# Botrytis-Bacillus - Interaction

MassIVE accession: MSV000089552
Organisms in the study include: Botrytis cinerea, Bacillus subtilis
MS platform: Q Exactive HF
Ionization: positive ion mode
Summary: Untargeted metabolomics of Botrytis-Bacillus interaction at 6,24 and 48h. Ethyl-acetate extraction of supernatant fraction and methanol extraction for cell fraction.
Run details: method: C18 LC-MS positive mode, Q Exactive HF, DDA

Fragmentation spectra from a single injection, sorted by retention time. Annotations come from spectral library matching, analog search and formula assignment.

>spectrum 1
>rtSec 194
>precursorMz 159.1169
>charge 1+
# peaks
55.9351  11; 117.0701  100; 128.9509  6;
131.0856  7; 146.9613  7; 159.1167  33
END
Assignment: Ion formula C12H15+; adduct and structure open. Possibly formed in the source.
Peaks: 117.0701 = C9H9+; 131.0856 = C10H11+; 159.1167 = precursor

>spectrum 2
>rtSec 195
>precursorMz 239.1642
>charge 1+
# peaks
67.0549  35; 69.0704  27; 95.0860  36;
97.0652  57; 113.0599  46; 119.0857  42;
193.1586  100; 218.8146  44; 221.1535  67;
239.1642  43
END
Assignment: Ion formula C14H23O3+; adduct and structure open.
Peaks: 67.0549 = C5H7+; 69.0704 = C5H9+; 95.0860 = C7H11+; 97.0652 = C6H9O+; 113.0599 = C6H9O2+; 119.0857 = C9H11+; 193.1586 = C13H21O+; 221.1535 = C14H21O2+; 239.1642 = precursor

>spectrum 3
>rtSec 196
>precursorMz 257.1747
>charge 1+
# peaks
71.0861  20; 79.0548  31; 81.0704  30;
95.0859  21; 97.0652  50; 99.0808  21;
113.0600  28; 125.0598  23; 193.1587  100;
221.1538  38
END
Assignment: Ion C14H25O4+, likely [M+H]+ of C14H24O4; structure open.
Peaks: 71.0861 = C5H11+; 79.0548 = C6H7+; 81.0704 = C6H9+; 95.0859 = C7H11+; 97.0652 = C6H9O+; 99.0808 = C6H11O+; 113.0600 = C6H9O2+; 125.0598 = C7H9O2+; 193.1587 = C13H21O+; 221.1538 = C14H21O2+

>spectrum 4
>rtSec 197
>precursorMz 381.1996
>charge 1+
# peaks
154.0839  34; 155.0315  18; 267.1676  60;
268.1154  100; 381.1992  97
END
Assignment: Ion C17H30N2NaO6+, likely [M+Na]+ of C17H30N2O6; structure open. Class: Carboxylic acids and derivatives.
Possible structures for C17H30N2O6 [M+Na]+ (probability): CC(C)CC(NC(=O)C(CC(C)C)NC(=O)CCCC(=O)O)C(=O)O (in silico) (0.14); CCC(C)C(NC(=O)C(CC(C)C)NC(=O)CCCC(=O)O)C(=O)O (in silico) (0.03); none of these (0.83)
Peaks: 154.0839 = C6H13NNaO2+; 155.0315 = C5H8NaO4+; 267.1676 = C12H24N2NaO3+; 268.1154 = C11H19NNaO5+; 381.1992 = precursor

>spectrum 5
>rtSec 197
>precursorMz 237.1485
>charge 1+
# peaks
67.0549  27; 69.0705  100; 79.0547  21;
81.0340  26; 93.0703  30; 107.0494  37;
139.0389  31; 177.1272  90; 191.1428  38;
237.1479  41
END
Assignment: Ion formula C14H21O3+; adduct and structure open.
Peaks: 67.0549 = C5H7+; 69.0705 = C5H9+; 79.0547 = C6H7+; 81.0340 = C5H5O+; 93.0703 = C7H9+; 107.0494 = C7H7O+; 139.0389 = C7H7O3+; 177.1272 = C12H17O+; 191.1428 = C13H19O+; 237.1479 = precursor

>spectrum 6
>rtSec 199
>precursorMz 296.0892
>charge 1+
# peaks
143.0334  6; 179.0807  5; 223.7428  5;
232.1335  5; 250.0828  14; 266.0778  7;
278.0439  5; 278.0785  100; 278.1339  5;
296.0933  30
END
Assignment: Ion formula C15H15NNaO4+; adduct and structure open. Another ion of the same compound would help confirm this.
Peaks: 143.0334 = C6H7O4+; 278.0785 = C15H13NNaO3+; 296.0933 = precursor

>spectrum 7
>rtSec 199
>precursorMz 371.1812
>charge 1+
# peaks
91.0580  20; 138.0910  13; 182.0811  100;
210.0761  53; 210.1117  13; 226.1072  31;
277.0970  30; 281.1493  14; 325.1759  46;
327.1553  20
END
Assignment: Ion C17H27N2O7+, likely [M+H]+ of C17H26N2O7; structure open.
Peaks: 138.0910 = C8H12NO+; 182.0811 = C9H12NO3+; 210.0761 = C10H12NO4+; 226.1072 = C11H16NO4+; 281.1493 = C14H21N2O4+; 325.1759 = C16H25N2O5+; 327.1553 = C15H23N2O6+

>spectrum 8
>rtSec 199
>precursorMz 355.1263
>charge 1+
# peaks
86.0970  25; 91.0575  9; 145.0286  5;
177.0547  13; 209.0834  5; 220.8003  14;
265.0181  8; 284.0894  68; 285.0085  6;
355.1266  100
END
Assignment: Ion formula C17H20N2NaO5+; adduct and structure open. Another ion of the same compound would help confirm this.
Peaks: 86.0970 = C5H12N+; 145.0286 = C9H5O2+; 177.0547 = C10H9O3+; 284.0894 = C14H15NNaO4+; 355.1266 = precursor

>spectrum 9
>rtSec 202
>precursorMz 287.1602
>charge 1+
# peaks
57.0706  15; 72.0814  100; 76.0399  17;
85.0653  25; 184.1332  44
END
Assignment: Ion C13H23N2O5+, likely [M+H]+ of C13H22N2O5; structure open.
Peaks: 57.0706 = C4H9+; 72.0814 = C4H10N+; 76.0399 = C2H6NO2+; 85.0653 = C5H9O+; 184.1332 = C10H18NO2+

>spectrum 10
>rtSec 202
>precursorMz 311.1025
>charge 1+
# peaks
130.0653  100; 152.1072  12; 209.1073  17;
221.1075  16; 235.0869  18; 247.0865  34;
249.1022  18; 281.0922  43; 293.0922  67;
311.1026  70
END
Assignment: Ion C17H15N2O4+, likely [M+H]+ of C17H14N2O4; structure open.
Peaks: 130.0653 = C9H8N+; 209.1073 = C14H13N2+; 221.1075 = C15H13N2+; 235.0869 = C15H11N2O+; 247.0865 = C16H11N2O+; 249.1022 = C16H13N2O+; 281.0922 = C16H13N2O3+; 293.0922 = C17H13N2O3+; 311.1026 = precursor

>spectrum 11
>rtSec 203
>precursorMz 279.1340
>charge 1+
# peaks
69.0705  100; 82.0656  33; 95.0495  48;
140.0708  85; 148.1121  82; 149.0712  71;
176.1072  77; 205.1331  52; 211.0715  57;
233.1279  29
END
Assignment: Tentative composition C14H19N2O4+.
Peaks: 69.0705 = C5H9+; 82.0656 = C5H8N+; 95.0495 = C6H7O+; 140.0708 = C7H10NO2+; 148.1121 = C10H14N+; 149.0712 = C8H9N2O+; 176.1072 = C11H14NO+; 205.1331 = C12H17N2O+; 211.0715 = C9H11N2O4+

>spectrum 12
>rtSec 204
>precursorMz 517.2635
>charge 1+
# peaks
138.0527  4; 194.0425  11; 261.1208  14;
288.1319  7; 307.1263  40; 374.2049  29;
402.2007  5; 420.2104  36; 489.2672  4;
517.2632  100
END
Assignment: Ion C24H38N4NaO7+, likely [M+Na]+ of C24H38N4O7; structure open.
Peaks: 138.0527 = C5H9NNaO2+; 194.0425 = C7H9NNaO4+; 288.1319 = C13H19N3NaO3+; 374.2049 = C18H29N3NaO4+; 402.2007 = C19H29N3NaO5+; 420.2104 = C19H31N3NaO6+; 517.2632 = precursor

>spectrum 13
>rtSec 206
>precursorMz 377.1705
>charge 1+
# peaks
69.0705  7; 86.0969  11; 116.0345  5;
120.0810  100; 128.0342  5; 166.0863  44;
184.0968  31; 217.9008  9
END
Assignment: Ion C19H25N2O6+, likely [M+H]+ of C19H24N2O6; structure open.
Possible structures for C19H24N2O6 [M+H]+ (probability): CCC(C)C(NC(=O)C=CC(=O)O)C(=O)NC(Cc1ccccc1)C(=O)O (in silico) (0.10); none of these (0.90)
Peaks: 69.0705 = C5H9+; 86.0969 = C5H12N+; 116.0345 = C4H6NO3+; 120.0810 = C8H10N+; 128.0342 = C5H6NO3+; 166.0863 = C9H12NO2+; 184.0968 = C9H14NO3+

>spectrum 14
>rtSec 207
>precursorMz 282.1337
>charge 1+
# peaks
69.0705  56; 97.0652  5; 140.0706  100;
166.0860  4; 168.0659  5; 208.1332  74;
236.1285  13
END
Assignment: Ion C14H20NO5+, likely [M+H]+ of C14H19NO5; structure open.
Possible structures for C14H19NO5 [M+H]+ (probability): CCC(C)C(C(=O)O)N1C(=O)C2C3CCC(O3)C2C1=O (0.18); CC(C)CC(C(=O)O)N1C(=O)C2C3CCC(O3)C2C1=O (0.06); none of these (0.76)
Peaks: 69.0705 = C5H9+; 97.0652 = C6H9O+; 140.0706 = C7H10NO2+; 166.0860 = C9H12NO2+; 168.0659 = C8H10NO3+; 208.1332 = C12H18NO2+; 236.1285 = C13H18NO3+

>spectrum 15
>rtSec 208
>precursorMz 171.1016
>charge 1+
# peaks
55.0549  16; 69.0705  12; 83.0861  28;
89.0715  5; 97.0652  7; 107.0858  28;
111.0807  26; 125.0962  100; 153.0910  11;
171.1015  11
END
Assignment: Ion formula C9H15O3+; adduct and structure open.
Peaks: 55.0549 = C4H7+; 69.0705 = C5H9+; 83.0861 = C6H11+; 97.0652 = C6H9O+; 107.0858 = C8H11+; 111.0807 = C7H11O+; 125.0962 = C8H13O+; 153.0910 = C9H13O2+; 171.1015 = precursor

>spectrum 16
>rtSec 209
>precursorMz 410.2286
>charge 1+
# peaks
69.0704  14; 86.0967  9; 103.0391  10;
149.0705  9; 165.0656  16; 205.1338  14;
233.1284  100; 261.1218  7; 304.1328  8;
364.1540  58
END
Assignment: Ion formula C20H32N3O6+; adduct and structure open. Another ion of the same compound would help confirm this.
Peaks: 69.0704 = C5H9+; 86.0967 = C5H12N+; 103.0391 = C4H7O3+; 149.0705 = C8H9N2O+; 165.0656 = C8H9N2O2+; 205.1338 = C12H17N2O+; 233.1284 = C13H17N2O2+

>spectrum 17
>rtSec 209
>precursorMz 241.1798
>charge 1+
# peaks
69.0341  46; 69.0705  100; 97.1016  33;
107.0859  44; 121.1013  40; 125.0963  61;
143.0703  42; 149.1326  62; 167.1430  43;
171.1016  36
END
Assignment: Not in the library, but it fragments like FA 14:1 offset by +13.9793 = +O -H2. Ion C14H25O3+, neutral C14H24O3. The formula is firmer than the structure.
Peaks: 69.0341 = C4H5O+; 69.0705 = C5H9+; 97.1016 = C7H13+; 107.0859 = C8H11+; 121.1013 = C9H13+; 125.0963 = C8H13O+; 149.1326 = C11H17+

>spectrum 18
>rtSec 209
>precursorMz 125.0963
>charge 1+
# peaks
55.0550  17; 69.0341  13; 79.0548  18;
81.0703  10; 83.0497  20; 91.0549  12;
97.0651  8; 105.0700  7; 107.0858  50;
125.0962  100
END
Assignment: Ion formula C8H13O+; adduct and structure open. Co-elutes with 15, which gives this ion as a fragment: possibly formed in the source.
Peaks: 55.0550 = C4H7+; 69.0341 = C4H5O+; 79.0548 = C6H7+; 81.0703 = C6H9+; 83.0497 = C5H7O+; 91.0549 = C7H7+; 97.0651 = C6H9O+; 107.0858 = C8H11+; 125.0962 = precursor

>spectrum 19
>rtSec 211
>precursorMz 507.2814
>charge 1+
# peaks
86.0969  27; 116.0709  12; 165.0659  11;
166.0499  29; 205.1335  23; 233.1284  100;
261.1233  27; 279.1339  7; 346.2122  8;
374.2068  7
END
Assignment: Ion formula C25H39N4O7+; adduct and structure open. Another ion of the same compound would help confirm this.
Peaks: 86.0969 = C5H12N+; 116.0709 = C5H10NO2+; 165.0659 = C8H9N2O2+; 166.0499 = C8H8NO3+; 205.1335 = C12H17N2O+; 233.1284 = C13H17N2O2+; 261.1233 = C14H17N2O3+; 279.1339 = C14H19N2O4+

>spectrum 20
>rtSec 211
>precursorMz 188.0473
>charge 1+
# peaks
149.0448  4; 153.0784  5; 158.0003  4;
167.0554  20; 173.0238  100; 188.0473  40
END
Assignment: Ion formula C8H11ClNO2+; adduct and structure open. Possibly formed in the source.
Peaks: 158.0003 = C6H5ClNO2+; 173.0238 = C7H8ClNO2+•; 188.0473 = precursor

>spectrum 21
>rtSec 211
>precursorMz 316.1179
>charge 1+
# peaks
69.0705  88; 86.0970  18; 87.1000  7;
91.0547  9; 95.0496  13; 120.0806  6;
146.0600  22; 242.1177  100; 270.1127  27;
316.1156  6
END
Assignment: Ion C17H18NO5+, likely [M+H]+ of C17H17NO5; structure open.
Possible structures for C17H17NO5 [M+H]+ (probability): O=C(O)C(Cc1ccccc1)N1C(=O)C2C3CCC(O3)C2C1=O (0.34); CC1(C)C2CCC1(C(=O)Nc1ccc3c(c1)OCO3)C(=O)C2=O (0.06); none of these (0.60)
Peaks: 69.0705 = C5H9+; 86.0970 = C5H12N+; 91.0547 = C7H7+; 95.0496 = C6H7O+; 120.0806 = C8H10N+; 146.0600 = C9H8NO+; 242.1177 = C15H16NO2+; 270.1127 = C16H16NO3+; 316.1156 = precursor

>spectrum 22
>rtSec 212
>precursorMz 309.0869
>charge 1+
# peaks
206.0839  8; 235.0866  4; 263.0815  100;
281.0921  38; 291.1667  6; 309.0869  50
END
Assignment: Ion formula C17H13N2O4+; adduct and structure open. Possibly formed in the source.
Peaks: 235.0866 = C15H11N2O+; 263.0815 = C16H11N2O2+; 281.0921 = C16H13N2O3+; 309.0869 = precursor

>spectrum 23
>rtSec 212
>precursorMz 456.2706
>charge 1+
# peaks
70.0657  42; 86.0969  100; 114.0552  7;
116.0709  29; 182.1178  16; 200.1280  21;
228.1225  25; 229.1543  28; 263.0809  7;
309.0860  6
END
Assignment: Ion C22H38N3O7+, likely [M+H]+ of C22H37N3O7; structure open.
Peaks: 70.0657 = C4H8N+; 86.0969 = C5H12N+; 114.0552 = C5H8NO2+; 116.0709 = C5H10NO2+; 182.1178 = C10H16NO2+; 200.1280 = C10H18NO3+; 229.1543 = C11H21N2O3+

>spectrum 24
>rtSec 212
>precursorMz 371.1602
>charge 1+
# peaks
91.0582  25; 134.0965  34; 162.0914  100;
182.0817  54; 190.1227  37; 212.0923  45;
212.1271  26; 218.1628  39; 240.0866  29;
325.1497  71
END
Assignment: Ion C20H23N2O5+, likely [M+H]+ of C20H22N2O5; structure open. Class: Carboxylic acids and derivatives.
Peaks: 134.0965 = C9H12N+; 162.0914 = C10H12NO+; 182.0817 = C9H12NO3+; 190.1227 = C12H16NO+; 212.0923 = C10H14NO4+; 240.0866 = C11H14NO5+

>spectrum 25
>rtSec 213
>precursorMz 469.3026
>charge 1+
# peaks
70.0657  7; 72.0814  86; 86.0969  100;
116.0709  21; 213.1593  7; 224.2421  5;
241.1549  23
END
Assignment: Ion formula C23H41N4O6+; adduct and structure open.
Peaks: 70.0657 = C4H8N+; 72.0814 = C4H10N+; 86.0969 = C5H12N+; 116.0709 = C5H10NO2+; 213.1593 = C11H21N2O2+; 241.1549 = C12H21N2O3+

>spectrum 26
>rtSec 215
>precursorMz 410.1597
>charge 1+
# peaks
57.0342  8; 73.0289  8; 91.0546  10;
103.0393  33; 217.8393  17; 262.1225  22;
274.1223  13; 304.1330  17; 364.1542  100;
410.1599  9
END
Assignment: Tentative composition C23H24NO6+.
Peaks: 57.0342 = C3H5O+; 73.0289 = C3H5O2+; 91.0546 = C7H7+; 103.0393 = C4H7O3+; 262.1225 = C18H16NO+; 274.1223 = C19H16NO+; 304.1330 = C20H18NO2+; 364.1542 = C22H22NO4+; 410.1599 = precursor

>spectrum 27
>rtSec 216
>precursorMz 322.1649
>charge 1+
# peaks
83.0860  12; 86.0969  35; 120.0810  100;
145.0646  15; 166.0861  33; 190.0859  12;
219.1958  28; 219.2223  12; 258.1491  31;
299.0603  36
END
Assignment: Ion C17H24NO5+, likely [M+H]+ of C17H23NO5; structure open.
Possible structures for C17H23NO5 [M+H]+ (probability): O=C(O)CCCCCCC(=O)NC(Cc1ccccc1)C(=O)O (in silico) (0.15); none of these (0.85)
Peaks: 83.0860 = C6H11+; 86.0969 = C5H12N+; 120.0810 = C8H10N+; 145.0646 = C10H9O+; 166.0861 = C9H12NO2+; 190.0859 = C11H12NO2+; 258.1491 = C16H20NO2+

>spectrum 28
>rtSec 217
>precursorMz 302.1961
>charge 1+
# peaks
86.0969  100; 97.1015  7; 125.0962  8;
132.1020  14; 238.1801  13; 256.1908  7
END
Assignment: Ion C15H28NO5+, likely [M+H]+ of C15H27NO5; structure open.
Possible structures for C15H27NO5 [M+H]+ (probability): 9-[[(1S)-1-carboxy-3-methylbutyl]amino]-9-oxononanoic acid, CC(C)CC(NC(=O)CCCCCCCC(=O)O)C(=O)O (in silico) (0.15); CCC(C)C(NC(=O)CCCCCCCC(=O)O)C(=O)O (in silico) (0.06); none of these (0.79)
Peaks: 86.0969 = C5H12N+; 97.1015 = C7H13+; 125.0962 = C8H13O+; 132.1020 = C6H14NO2+; 238.1801 = C14H24NO2+; 256.1908 = C14H26NO3+

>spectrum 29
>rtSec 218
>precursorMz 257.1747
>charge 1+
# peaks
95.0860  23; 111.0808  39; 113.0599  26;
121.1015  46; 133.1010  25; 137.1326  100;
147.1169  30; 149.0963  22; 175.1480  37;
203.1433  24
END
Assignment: Ion formula C14H25O4+; adduct and structure open.
Peaks: 95.0860 = C7H11+; 111.0808 = C7H11O+; 113.0599 = C6H9O2+; 121.1015 = C9H13+; 133.1010 = C10H13+; 137.1326 = C10H17+; 147.1169 = C11H15+; 175.1480 = C13H19+; 203.1433 = C14H19O+

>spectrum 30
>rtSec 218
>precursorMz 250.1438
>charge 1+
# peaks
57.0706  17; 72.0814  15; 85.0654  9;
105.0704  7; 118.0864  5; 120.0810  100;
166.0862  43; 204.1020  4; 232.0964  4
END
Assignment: Formula C14H19NO3, ion [M+H]+. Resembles 2-pentanamido-3-phenylpropanoic acid (CCCCC(=O)NC(Cc1ccccc1)C(=O)O) but not peak for peak; possibly an isomer.
Peaks: 57.0706 = C4H9+; 85.0654 = C5H9O+; 120.0810 = C8H10N+; 166.0862 = C9H12NO2+

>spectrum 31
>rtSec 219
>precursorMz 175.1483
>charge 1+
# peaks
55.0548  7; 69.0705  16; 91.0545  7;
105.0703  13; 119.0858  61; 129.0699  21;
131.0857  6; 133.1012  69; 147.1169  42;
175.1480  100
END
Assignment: Ion formula C13H19+; adduct and structure open.
Possible structures for C13H20O [M+H-H2O]+ (probability): 2,5,5-trimethyl-1,3,6,7-tetrahydronaphthalen-2-ol, CC1(O)CC=C2C(=CCCC2(C)C)C1 (0.12); CC1=CC2=CC(O)CC(C)(C)C2CC1 (in silico) (0.03); none of these (0.85)
Peaks: 55.0548 = C4H7+; 69.0705 = C5H9+; 91.0545 = C7H7+; 105.0703 = C8H9+; 119.0858 = C9H11+; 131.0857 = C10H11+; 133.1012 = C10H13+; 147.1169 = C11H15+; 175.1480 = precursor

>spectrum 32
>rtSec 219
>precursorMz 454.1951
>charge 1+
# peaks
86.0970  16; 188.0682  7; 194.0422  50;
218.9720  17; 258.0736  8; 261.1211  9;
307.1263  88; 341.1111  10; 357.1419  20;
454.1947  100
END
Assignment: Ion C22H29N3NaO6+, likely [M+Na]+ of C22H29N3O6; structure open.
Peaks: 86.0970 = C5H12N+; 188.0682 = C9H11NNaO2+; 261.1211 = C12H18N2NaO3+; 307.1263 = C13H20N2NaO5+; 341.1111 = C16H18N2NaO5+; 357.1419 = C17H22N2NaO5+; 454.1947 = precursor

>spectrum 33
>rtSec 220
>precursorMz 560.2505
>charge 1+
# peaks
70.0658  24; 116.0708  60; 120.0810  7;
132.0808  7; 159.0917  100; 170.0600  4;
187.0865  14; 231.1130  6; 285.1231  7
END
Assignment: Ion formula C30H34N5O6+; adduct and structure open.
Peaks: 70.0658 = C4H8N+; 116.0708 = C5H10NO2+; 120.0810 = C8H10N+; 132.0808 = C9H10N+; 159.0917 = C10H11N2+; 170.0600 = C11H8NO+; 187.0865 = C11H11N2O+; 231.1130 = C13H15N2O2+; 285.1231 = C16H17N2O3+

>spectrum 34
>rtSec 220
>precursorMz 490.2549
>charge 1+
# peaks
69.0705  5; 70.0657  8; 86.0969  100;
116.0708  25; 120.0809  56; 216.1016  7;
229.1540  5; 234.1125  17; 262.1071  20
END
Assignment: Ion formula C25H36N3O7+; adduct and structure open.
Peaks: 69.0705 = C5H9+; 70.0657 = C4H8N+; 86.0969 = C5H12N+; 116.0708 = C5H10NO2+; 120.0809 = C8H10N+; 216.1016 = C13H14NO2+; 234.1125 = C13H16NO3+; 262.1071 = C14H16NO4+

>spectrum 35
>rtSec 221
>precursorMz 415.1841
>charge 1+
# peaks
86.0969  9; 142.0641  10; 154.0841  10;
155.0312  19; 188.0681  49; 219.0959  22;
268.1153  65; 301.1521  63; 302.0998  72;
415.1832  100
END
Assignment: Ion C20H28N2NaO6+, likely [M+Na]+ of C20H28N2O6; structure open.
Possible structures for C20H28N2O6 [M+Na]+ (probability): CC(C)CC(NC(=O)C(Cc1ccccc1)NC(=O)CCCC(=O)O)C(=O)O (in silico) (0.09); CC(C)CC(NC(=O)CCCC(=O)O)C(=O)NC(Cc1ccccc1)C(=O)O (in silico) (0.05); none of these (0.86)
Peaks: 86.0969 = C5H12N+; 154.0841 = C6H13NNaO2+; 155.0312 = C5H8NaO4+; 188.0681 = C9H11NNaO2+; 219.0959 = C6H16N2NaO5+; 268.1153 = C11H19NNaO5+; 301.1521 = C15H22N2NaO3+; 302.0998 = C14H17NNaO5+; 415.1832 = precursor

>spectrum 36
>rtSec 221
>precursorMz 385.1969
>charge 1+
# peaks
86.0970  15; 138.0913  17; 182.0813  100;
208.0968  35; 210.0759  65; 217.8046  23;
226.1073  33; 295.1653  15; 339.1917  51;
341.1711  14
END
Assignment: Ion C18H29N2O7+, likely [M+H]+ of C18H28N2O7; structure open.
Peaks: 86.0970 = C5H12N+; 138.0913 = C8H12NO+; 182.0813 = C9H12NO3+; 208.0968 = C11H14NO3+; 210.0759 = C10H12NO4+; 226.1073 = C11H16NO4+; 295.1653 = C15H23N2O4+; 339.1917 = C17H27N2O5+; 341.1711 = C16H25N2O6+

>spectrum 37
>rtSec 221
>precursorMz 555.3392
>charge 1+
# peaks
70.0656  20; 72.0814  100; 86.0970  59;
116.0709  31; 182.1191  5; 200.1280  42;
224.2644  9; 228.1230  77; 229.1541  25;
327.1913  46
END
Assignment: Ion C27H47N4O8+, likely [M+H]+ of C27H46N4O8; structure open.
Peaks: 70.0656 = C4H8N+; 72.0814 = C4H10N+; 86.0970 = C5H12N+; 116.0709 = C5H10NO2+; 200.1280 = C10H18NO3+; 228.1230 = C11H18NO4+; 327.1913 = C16H27N2O5+

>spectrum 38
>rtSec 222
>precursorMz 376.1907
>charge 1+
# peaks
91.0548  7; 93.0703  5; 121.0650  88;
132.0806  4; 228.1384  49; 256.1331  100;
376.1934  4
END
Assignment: Tentative composition C24H26NO3+.
Peaks: 91.0548 = C7H7+; 93.0703 = C7H9+; 121.0650 = C8H9O+; 132.0806 = C9H10N+; 228.1384 = C15H18NO+; 256.1331 = C16H18NO2+; 376.1934 = precursor
